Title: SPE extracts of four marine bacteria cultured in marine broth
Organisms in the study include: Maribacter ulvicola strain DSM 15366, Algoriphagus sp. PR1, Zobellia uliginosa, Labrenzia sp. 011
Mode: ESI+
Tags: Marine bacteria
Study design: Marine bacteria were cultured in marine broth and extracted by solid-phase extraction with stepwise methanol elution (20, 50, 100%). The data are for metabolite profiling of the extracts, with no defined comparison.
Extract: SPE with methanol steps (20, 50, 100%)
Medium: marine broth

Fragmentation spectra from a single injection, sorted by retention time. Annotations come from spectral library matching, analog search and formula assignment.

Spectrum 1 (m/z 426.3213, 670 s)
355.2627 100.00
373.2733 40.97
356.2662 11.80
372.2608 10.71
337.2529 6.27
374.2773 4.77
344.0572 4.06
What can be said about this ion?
[M+NH4]+ of C24H40O5. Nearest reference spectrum cholic acid, CC(CCC(=O)O)C1CCC2C3C(O)CC4CC(O)CCC4(C)C3CC(O)C12C; the fit is partial, so an isomer is as likely. Compound class: Steroids and steroid derivatives.
Assigned peaks: 337.2529 C24H33O+ (loss of H11NO4); 355.2627 C24H35O2+ (loss of H9NO3); 373.2733 C24H37O3+ (loss of 2 H2O + NH3)

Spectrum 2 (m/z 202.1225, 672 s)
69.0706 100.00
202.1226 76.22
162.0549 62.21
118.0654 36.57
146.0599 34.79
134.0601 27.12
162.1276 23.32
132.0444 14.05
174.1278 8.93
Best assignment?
Ion formula C13H16NO+; adduct and structure open. Estimated probability 1.00.
Assigned peaks: 69.0706 C5H9+; 118.0654 C8H8N+ (loss of C5H8O); 132.0444 C8H6NO+ (loss of C5H10); 134.0601 C8H8NO+ (loss of C5H8); 146.0599 C9H8NO+ (loss of C4H8); 174.1278 C12H16N+ (loss of CO); 202.1226 C13H16NO+ precursor

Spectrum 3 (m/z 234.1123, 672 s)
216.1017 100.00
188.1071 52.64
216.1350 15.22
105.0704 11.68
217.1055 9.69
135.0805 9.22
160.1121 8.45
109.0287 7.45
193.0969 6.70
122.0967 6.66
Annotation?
Ion C13H16NO3+, likely [M+H]+ of C13H15NO3; structure open. Estimated probability 0.86.
Assigned peaks: 105.0704 C8H9+; 109.0287 C6H5O2+; 122.0967 C8H12N+; 135.0805 C9H11O+ (loss of C4H5NO2); 160.1121 C11H14N+ (loss of C2H2O3); 188.1071 C12H14NO+ (loss of CH2O2); 216.1017 C13H14NO2+ (loss of H2O)

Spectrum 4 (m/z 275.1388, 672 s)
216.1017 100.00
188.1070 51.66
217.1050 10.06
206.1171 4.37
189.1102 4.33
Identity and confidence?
Ion formula probably C15H19N2O3+. Estimated probability 0.78.
Assigned peaks: 188.1070 C12H14NO+ (loss of C3H5NO2); 206.1171 C12H16NO2+ (loss of C3H3NO); 216.1017 C13H14NO2+ (loss of C2H5NO)

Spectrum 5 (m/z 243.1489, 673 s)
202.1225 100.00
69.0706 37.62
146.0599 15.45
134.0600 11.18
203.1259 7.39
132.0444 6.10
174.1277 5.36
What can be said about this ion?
Ion formula C15H19N2O+; adduct and structure open. Estimated probability 0.99.
Assigned peaks: 69.0706 C5H9+; 132.0444 C8H6NO+; 134.0600 C8H8NO+; 146.0599 C9H8NO+ (loss of C6H11N); 174.1277 C12H16N+ (loss of C3H3NO); 202.1225 C13H16NO+ (loss of C2H3N)

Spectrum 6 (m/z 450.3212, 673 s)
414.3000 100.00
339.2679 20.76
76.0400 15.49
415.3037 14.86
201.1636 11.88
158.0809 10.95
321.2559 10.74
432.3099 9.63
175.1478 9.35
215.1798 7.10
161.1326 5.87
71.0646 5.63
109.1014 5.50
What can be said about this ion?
Formula C26H43NO5, ion [M+H]+. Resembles Glycoursodeoxycholic acid (CC(CCC(=O)NCC(=O)O)C1CCC2C3C(O)CC4CC(O)CCC4(C)C3CCC12C) but not peak for peak; possibly an isomer. The isomer glycodeoxycholic acid (CC(CCC(=O)NCC(=O)O)C1CCC2C3CCC4CC(O)CCC4(C)C3CC(O)C12C) fits about as well. Class: Lipids and lipid-like molecules / Steroids and steroid derivatives.
Assigned peaks: 76.0400 C2H6NO2+; 158.0809 C7H12NO3+; 161.1326 C12H17+; 175.1478 C13H19+; 201.1636 C15H21+; 215.1798 C16H23+; 321.2559 C24H33+; 339.2679 C24H35O+; 414.3000 C26H40NO3+ (loss of 2 H2O); 432.3099 C26H42NO4+ (loss of H2O)

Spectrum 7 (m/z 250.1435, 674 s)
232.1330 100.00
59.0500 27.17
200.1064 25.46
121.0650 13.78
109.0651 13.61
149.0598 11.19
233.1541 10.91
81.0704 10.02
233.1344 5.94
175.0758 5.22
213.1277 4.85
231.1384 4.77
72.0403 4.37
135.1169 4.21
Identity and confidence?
Ion formula C14H20NO3+; adduct and structure open. Estimated probability 0.97.
Assigned peaks: 59.0500 C3H7O+; 81.0704 C6H9+; 109.0651 C7H9O+; 121.0650 C8H9O+; 135.1169 C10H15+; 149.0598 C9H9O2+; 175.0758 C11H11O2+ (loss of C3H9NO); 200.1064 C13H14NO+ (loss of CH6O2); 232.1330 C14H18NO2+ (loss of H2O)

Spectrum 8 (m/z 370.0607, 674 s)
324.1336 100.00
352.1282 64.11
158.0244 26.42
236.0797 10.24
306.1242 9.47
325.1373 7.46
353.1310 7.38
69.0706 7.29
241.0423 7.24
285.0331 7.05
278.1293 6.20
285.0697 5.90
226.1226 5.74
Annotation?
Unassigned.

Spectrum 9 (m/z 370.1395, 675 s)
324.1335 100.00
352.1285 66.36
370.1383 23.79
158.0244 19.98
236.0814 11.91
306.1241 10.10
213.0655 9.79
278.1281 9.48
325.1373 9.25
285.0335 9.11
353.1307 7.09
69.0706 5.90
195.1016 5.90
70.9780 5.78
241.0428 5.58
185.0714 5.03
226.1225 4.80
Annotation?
Ion C19H20N3O5+, likely [M+H]+ of C19H19N3O5; structure open. Estimated probability 0.96.
Assigned peaks: 69.0706 C5H9+; 185.0714 C11H9N2O+; 195.1016 C11H15O3+; 213.0655 C12H9N2O2+; 226.1225 C15H16NO+; 236.0814 C14H10N3O+; 278.1281 C17H16N3O+ (loss of C2H4O4); 306.1241 C18H16N3O2+ (loss of CH2O2 + H2O); 324.1335 C18H18N3O3+ (loss of CH2O2); 352.1285 C19H18N3O4+ (loss of H2O); 370.1383 C19H20N3O5+ precursor

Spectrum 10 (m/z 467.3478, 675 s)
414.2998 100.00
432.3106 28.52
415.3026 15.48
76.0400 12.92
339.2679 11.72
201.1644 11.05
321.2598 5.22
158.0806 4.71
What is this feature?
C26H43NO5, [M+NH4]+: Glycoursodeoxycholic acid or an isomer (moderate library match). CC(CCC(=O)NCC(=O)O)C1CCC2C3C(O)CC4CC(O)CCC4(C)C3CCC12C. Compound class: Lipids and lipid-like molecules > Steroids and steroid derivatives.
Assigned peaks: 76.0400 C2H6NO2+; 158.0806 C7H12NO3+; 201.1644 C15H21+; 339.2679 C24H35O+; 414.2998 C26H40NO3+ (loss of 2 H2O + NH3); 432.3106 C26H42NO4+ (loss of H2O + NH3)

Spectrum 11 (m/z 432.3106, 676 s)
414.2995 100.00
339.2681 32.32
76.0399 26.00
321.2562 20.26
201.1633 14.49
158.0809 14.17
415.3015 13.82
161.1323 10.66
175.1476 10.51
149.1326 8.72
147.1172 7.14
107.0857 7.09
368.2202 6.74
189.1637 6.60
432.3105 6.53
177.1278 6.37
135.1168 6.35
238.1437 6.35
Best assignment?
Ion formula C26H42NO4+; adduct and structure open. Likely class: Steroids and steroid derivatives. Estimated probability 1.00. Co-elutes with 10, which gives this ion as a fragment: possibly formed in the source.
Assigned peaks: 76.0399 C2H6NO2+; 107.0857 C8H11+; 135.1168 C10H15+; 147.1172 C11H15+; 149.1326 C11H17+; 158.0809 C7H12NO3+; 161.1323 C12H17+; 175.1476 C13H19+; 177.1278 C12H17O+; 189.1637 C14H21+; 201.1633 C15H21+; 238.1437 C13H20NO3+; 321.2562 C24H33+; 339.2681 C24H35O+ (loss of C2H7NO3); 414.2995 C26H40NO3+ (loss of H2O); 432.3105 C26H42NO4+ precursor

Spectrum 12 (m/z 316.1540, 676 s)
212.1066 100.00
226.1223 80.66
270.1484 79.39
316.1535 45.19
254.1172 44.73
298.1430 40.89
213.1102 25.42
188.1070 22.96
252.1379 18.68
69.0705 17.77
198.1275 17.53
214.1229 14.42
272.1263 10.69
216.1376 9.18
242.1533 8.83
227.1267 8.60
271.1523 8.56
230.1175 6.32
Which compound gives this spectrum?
Ion C18H22NO4+, likely [M+H]+ of C18H21NO4; structure open. Estimated probability 0.90.
Assigned peaks: 69.0705 C5H9+; 188.1070 C12H14NO+; 198.1275 C14H16N+; 212.1066 C14H14NO+; 214.1229 C14H16NO+; 216.1376 C14H18NO+; 226.1223 C15H16NO+ (loss of C3H6O3); 230.1175 C14H16NO2+ (loss of C4H6O2); 242.1533 C16H20NO+ (loss of C2H2O3); 252.1379 C17H18NO+ (loss of CH2O2 + H2O); 254.1172 C16H16NO2+ (loss of C2H6O2); 270.1484 C17H20NO2+ (loss of CH2O2); 298.1430 C18H20NO3+ (loss of H2O); 316.1535 C18H22NO4+ precursor

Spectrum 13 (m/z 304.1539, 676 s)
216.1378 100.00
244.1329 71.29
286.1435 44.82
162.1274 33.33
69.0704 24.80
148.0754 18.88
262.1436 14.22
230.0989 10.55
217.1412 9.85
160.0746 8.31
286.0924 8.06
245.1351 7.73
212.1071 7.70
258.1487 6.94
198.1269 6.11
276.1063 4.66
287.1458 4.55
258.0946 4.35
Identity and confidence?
Ion C17H22NO4+, likely [M+H]+ of C17H21NO4; structure open. Estimated probability 0.93.
Assigned peaks: 69.0704 C5H9+; 148.0754 C9H10NO+; 162.1274 C11H16N+; 198.1269 C14H16N+; 212.1071 C14H14NO+ (loss of C3H8O3); 216.1378 C14H18NO+ (loss of C3H4O3); 244.1329 C15H18NO2+ (loss of C2H4O2); 258.1487 C16H20NO2+ (loss of CH2O2); 262.1436 C15H20NO3+ (loss of C2H2O); 286.1435 C17H20NO3+ (loss of H2O)

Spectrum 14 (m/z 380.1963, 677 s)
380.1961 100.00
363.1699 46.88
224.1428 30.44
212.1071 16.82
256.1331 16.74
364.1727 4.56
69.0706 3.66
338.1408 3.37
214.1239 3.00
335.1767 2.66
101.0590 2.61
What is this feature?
Ion formula probably C22H26N3O3+. Estimated probability 0.87.
Assigned peaks: 69.0706 C5H9+; 101.0590 C5H9O2+; 212.1071 C14H14NO+; 224.1428 C16H18N+; 256.1331 C16H18NO2+; 335.1767 C21H23N2O2+ (loss of CH3NO); 363.1699 C22H23N2O3+ (loss of NH3); 380.1961 C22H26N3O3+ precursor

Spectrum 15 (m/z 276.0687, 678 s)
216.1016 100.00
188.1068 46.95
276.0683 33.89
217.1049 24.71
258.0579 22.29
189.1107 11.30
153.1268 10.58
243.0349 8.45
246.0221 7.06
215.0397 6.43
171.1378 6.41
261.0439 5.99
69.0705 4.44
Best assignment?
Ion C14H14NO3S+; neutral C14H13NO3S, RDBE 9; structure open.
Assigned peaks: 69.0705 C5H9+; 188.1068 C12H14NO+ (loss of C2O2S); 216.1016 C13H14NO2+ (loss of COS); 246.0221 C12H8NO3S+ (loss of C2H6); 258.0579 C14H12NO2S+ (loss of H2O); 276.0683 C14H14NO3S+ precursor

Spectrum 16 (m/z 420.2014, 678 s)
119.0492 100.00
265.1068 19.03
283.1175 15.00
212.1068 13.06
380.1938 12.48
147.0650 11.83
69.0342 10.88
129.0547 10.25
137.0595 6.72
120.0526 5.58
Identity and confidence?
Ion C22H30NO7+, likely [M+NH4]+ of C22H26O7; structure open. Likely class: Benzene and substituted derivatives. Estimated probability 0.97.
Assigned peaks: 69.0342 C4H5O+; 119.0492 C8H7O+; 129.0547 C6H9O3+; 137.0595 C8H9O2+; 147.0650 C6H11O4+; 212.1068 C14H14NO+; 265.1068 C14H17O5+; 283.1175 C14H19O6+

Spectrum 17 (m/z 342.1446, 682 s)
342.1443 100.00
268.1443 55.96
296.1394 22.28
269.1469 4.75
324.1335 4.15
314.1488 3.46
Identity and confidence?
Ion C18H20N3O4+, likely [M+H]+ of C18H19N3O4; structure open. Estimated probability 0.83.
Ranked candidates for C18H19N3O4 [M+H]+: 8% O=C(O)CCCN1CC(=O)N2Cc3[nH]c4ccccc4c3CC2C1=O; 5% CC(C(=O)O)N1C(=O)C2Cc3c([nH]c4ccccc34)C(C)(C)N2C1=O (in silico); 87% not listed
Assigned peaks: 268.1443 C16H18N3O+ (loss of C2H2O3); 296.1394 C17H18N3O2+ (loss of CH2O2); 314.1488 C17H20N3O3+ (loss of CO); 324.1335 C18H18N3O3+ (loss of H2O); 342.1443 C18H20N3O4+ precursor

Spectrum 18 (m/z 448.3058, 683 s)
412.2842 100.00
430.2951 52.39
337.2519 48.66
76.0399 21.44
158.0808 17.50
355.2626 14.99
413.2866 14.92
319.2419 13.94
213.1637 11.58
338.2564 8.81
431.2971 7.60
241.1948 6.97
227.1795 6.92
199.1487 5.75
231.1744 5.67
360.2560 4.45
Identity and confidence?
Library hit: glycocholic acid; C26H43NO6; [M+H-H2O]+; CC(CCC(=O)NCC(=O)O)C1CCC2C3C(O)CC4CC(O)CCC4(C)C3CC(O)C12C. Belongs to Lipids and lipid-like molecules / Steroids and steroid derivatives.
Assigned peaks: 76.0399 C2H6NO2+; 158.0808 C7H12NO3+; 199.1487 C15H19+; 213.1637 C16H21+; 227.1795 C17H23+; 241.1948 C18H25+; 319.2419 C24H31+; 337.2519 C24H33O+; 355.2626 C24H35O2+ (loss of C2H7NO3); 412.2842 C26H38NO3+ (loss of 2 H2O); 430.2951 C26H40NO4+ (loss of H2O)

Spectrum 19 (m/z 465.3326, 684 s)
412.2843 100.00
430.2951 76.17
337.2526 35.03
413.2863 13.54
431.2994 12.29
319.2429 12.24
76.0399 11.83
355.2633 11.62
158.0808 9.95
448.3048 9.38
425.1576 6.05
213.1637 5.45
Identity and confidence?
Ion C26H45N2O5+, likely [M+NH4]+ of C26H41NO5; structure open. Likely class: Steroids and steroid derivatives. Estimated probability 0.87.
Assigned peaks: 76.0399 C2H6NO2+; 158.0808 C7H12NO3+; 213.1637 C16H21+; 319.2429 C24H31+; 337.2526 C24H33O+; 355.2633 C24H35O2+; 412.2843 C26H38NO3+ (loss of 2 H2O + NH3); 430.2951 C26H40NO4+ (loss of H2O + NH3); 448.3048 C26H42NO5+ (loss of NH3)

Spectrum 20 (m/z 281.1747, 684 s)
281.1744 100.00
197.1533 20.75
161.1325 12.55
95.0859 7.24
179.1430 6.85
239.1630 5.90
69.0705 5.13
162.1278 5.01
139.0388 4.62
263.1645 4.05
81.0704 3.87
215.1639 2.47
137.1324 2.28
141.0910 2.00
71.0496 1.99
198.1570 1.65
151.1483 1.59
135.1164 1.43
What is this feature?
Ion formula C16H25O4+; adduct and structure open. Estimated probability 0.99.
Assigned peaks: 69.0705 C5H9+; 71.0496 C4H7O+; 81.0704 C6H9+; 95.0859 C7H11+; 135.1164 C10H15+; 137.1324 C10H17+; 139.0388 C7H7O3+; 141.0910 C8H13O2+; 151.1483 C11H19+; 161.1325 C12H17+; 179.1430 C12H19O+; 197.1533 C12H21O2+ (loss of C4H4O2); 215.1639 C12H23O3+ (loss of C4H2O); 239.1630 C14H23O3+ (loss of C2H2O); 263.1645 C16H23O3+ (loss of H2O); 281.1744 C16H25O4+ precursor

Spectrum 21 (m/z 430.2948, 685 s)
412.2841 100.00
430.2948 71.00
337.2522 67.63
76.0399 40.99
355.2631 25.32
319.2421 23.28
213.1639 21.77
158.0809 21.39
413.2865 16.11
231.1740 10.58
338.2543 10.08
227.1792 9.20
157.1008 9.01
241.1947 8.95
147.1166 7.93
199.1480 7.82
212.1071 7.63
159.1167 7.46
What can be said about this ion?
Ion formula C26H40NO4+; adduct and structure open. Likely class: Steroids and steroid derivatives. Estimated probability 1.00. Co-elutes with 18, which gives this ion as a fragment: possibly formed in the source.
Assigned peaks: 76.0399 C2H6NO2+; 147.1166 C11H15+; 157.1008 C12H13+; 158.0809 C7H12NO3+; 159.1167 C12H15+; 199.1480 C15H19+; 212.1071 C14H14NO+; 213.1639 C16H21+; 227.1792 C17H23+; 231.1740 C16H23O+; 241.1947 C18H25+; 319.2421 C24H31+; 337.2522 C24H33O+ (loss of C2H7NO3); 355.2631 C24H35O2+ (loss of C2H5NO2); 412.2841 C26H38NO3+ (loss of H2O); 430.2948 C26H40NO4+ precursor

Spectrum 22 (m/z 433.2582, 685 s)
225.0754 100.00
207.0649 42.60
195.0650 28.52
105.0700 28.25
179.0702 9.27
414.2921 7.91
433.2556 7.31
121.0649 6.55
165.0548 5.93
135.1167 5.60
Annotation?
Ion formula probably C25H37O6+. Estimated probability 0.80.
Assigned peaks: 105.0700 C8H9+; 121.0649 C8H9O+; 135.1167 C10H15+; 165.0548 C9H9O3+; 179.0702 C10H11O3+; 195.0650 C10H11O4+; 207.0649 C11H11O4+; 225.0754 C11H13O5+; 433.2556 C25H37O6+ precursor

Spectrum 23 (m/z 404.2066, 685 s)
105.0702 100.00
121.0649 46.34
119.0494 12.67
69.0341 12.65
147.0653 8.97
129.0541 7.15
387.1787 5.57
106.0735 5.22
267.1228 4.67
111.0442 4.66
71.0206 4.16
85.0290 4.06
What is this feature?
Ion C22H30NO6+, likely [M+NH4]+ of C22H26O6; structure open. Estimated probability 0.97.
Ranked candidates for C22H26O6 [M+NH4]+: 47% Cc1ccc(C2OC3COC(c4ccc(C)cc4)OC3C(C(O)CO)O2)cc1; 9% Cc1ccc(C2OCC(C(O)C(O)C3COC(c4ccc(C)cc4)O3)O2)cc1; 4% Cc1ccccc1C1OC2COC(c3ccccc3C)OC2C(C(O)CO)O1; 3% Cc1ccc(C2OCC(C3OC(c4ccc(C)cc4)OC3C(O)CO)O2)cc1; 37% not listed
Assigned peaks: 69.0341 C4H5O+; 85.0290 C4H5O2+; 105.0702 C8H9+; 111.0442 C6H7O2+; 119.0494 C8H7O+; 121.0649 C8H9O+; 129.0541 C6H9O3+; 147.0653 C6H11O4+; 267.1228 C14H19O5+; 387.1787 C22H27O6+ (loss of NH3)

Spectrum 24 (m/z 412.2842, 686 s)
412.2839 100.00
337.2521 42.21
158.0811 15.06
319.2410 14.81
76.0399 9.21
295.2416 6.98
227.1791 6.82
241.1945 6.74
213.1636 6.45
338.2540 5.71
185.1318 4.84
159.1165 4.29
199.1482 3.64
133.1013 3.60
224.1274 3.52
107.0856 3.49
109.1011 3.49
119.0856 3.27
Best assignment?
Level 3: related to the [M+H-2H2O]+ ion of Glycoursodeoxycholic acid, CC(CCC(=O)NCC(=O)O)C1CCC2C3C(O)CC4CC(O)CCC4(C)C3CCC12C, with -H2 (-2.0157 Da). Ion formula C26H38NO3+. The formula is firmer than the structure. Co-elutes with 18, which gives this ion as a fragment: possibly formed in the source.
Assigned peaks: 76.0399 C2H6NO2+; 107.0856 C8H11+; 109.1011 C8H13+; 119.0856 C9H11+; 133.1013 C10H13+; 158.0811 C7H12NO3+; 159.1165 C12H15+; 185.1318 C14H17+; 199.1482 C15H19+; 213.1636 C16H21+; 227.1791 C17H23+; 241.1945 C18H25+; 319.2410 C24H31+ (loss of C2H7NO3); 337.2521 C24H33O+ (loss of C2H5NO2); 412.2839 C26H38NO3+ precursor

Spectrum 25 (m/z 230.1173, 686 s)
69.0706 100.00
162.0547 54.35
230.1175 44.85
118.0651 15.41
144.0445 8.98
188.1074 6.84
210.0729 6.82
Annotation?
Ion formula C14H16NO2+; adduct and structure open. Likely class: Indoles and derivatives. Estimated probability 1.00.
Assigned peaks: 69.0706 C5H9+; 118.0651 C8H8N+; 144.0445 C9H6NO+ (loss of C5H10O); 162.0547 C9H8NO2+ (loss of C5H8); 188.1074 C12H14NO+ (loss of C2H2O); 230.1175 C14H16NO2+ precursor

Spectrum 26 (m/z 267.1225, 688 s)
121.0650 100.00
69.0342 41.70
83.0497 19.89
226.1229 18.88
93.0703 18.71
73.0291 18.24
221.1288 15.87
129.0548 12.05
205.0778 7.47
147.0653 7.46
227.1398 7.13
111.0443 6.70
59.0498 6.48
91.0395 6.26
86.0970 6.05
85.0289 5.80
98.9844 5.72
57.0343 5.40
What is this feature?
Ion formula C14H19O5+; adduct and structure open. Estimated probability 1.00.
Ranked candidates for C14H20O6 [M+H-H2O]+: 6% Cc1ccc(C2OC(CO)C(O)C(C(O)CO)O2)cc1; 6% Cc1ccc(C2OCC(O)C(C(O)C(O)CO)O2)cc1; 88% not listed
Assigned peaks: 57.0343 C3H5O+; 59.0498 C3H7O+; 69.0342 C4H5O+; 73.0291 C3H5O2+; 83.0497 C5H7O+; 85.0289 C4H5O2+; 91.0395 C3H7O3+; 93.0703 C7H9+; 111.0443 C6H7O2+; 121.0650 C8H9O+; 129.0548 C6H9O3+; 147.0653 C6H11O4+

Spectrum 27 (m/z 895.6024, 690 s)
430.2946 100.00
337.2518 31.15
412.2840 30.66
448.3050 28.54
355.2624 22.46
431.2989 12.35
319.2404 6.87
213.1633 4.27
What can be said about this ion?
Ion formula C52H83N2O10+; adduct and structure open. Likely class: Steroids and steroid derivatives. Estimated probability 0.93.
Assigned peaks: 213.1633 C16H21+; 319.2404 C24H31+; 337.2518 C24H33O+; 355.2624 C24H35O2+; 412.2840 C26H38NO3+; 430.2946 C26H40NO4+; 448.3050 C26H42NO5+

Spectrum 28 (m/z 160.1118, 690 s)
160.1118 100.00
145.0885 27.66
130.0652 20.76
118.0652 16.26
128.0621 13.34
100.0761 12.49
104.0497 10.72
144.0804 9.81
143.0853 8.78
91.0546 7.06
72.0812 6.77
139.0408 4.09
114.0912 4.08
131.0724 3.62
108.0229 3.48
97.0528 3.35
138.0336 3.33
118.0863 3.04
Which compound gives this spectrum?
Ion C11H14N+, likely [M+H]+ of C11H13N; structure open. Estimated probability 0.84.
Ranked candidates for C11H13N [M+H]+: 19% 2,2-dimethyl-3-methylidene-1H-indole, C=C1c2ccccc2NC1(C)C; 4% 2,2-dimethyl-1H-quinoline, CC1(C)C=Cc2ccccc2N1; 77% not listed
Assigned peaks: 72.0812 C4H10N+ (loss of C7H4); 91.0546 C7H7+ (loss of C4H7N); 104.0497 C7H6N+ (loss of C4H8); 118.0652 C8H8N+ (loss of C3H6); 128.0621 C10H8+•; 130.0652 C9H8N+ (loss of C2H6); 131.0724 C9H9N+•; 143.0853 C11H11+ (loss of NH3); 144.0804 C10H10N+ (loss of CH4); 145.0885 C10H11N+•; 160.1118 C11H14N+ precursor

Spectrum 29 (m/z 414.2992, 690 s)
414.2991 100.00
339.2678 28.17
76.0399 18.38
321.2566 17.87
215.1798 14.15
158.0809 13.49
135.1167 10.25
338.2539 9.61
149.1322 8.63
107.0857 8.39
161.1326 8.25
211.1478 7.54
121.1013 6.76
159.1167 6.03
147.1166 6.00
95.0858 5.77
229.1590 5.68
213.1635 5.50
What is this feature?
Ion formula C26H40NO3+; adduct and structure open. Likely class: Steroids and steroid derivatives. Estimated probability 1.00.
Assigned peaks: 76.0399 C2H6NO2+; 95.0858 C7H11+; 107.0857 C8H11+; 121.1013 C9H13+; 135.1167 C10H15+; 147.1166 C11H15+; 149.1322 C11H17+; 158.0809 C7H12NO3+; 159.1167 C12H15+; 161.1326 C12H17+; 211.1478 C16H19+; 213.1635 C16H21+; 215.1798 C16H23+; 229.1590 C16H21O+; 321.2566 C24H33+ (loss of C2H7NO3); 339.2678 C24H35O+ (loss of C2H5NO2); 414.2991 C26H40NO3+ precursor
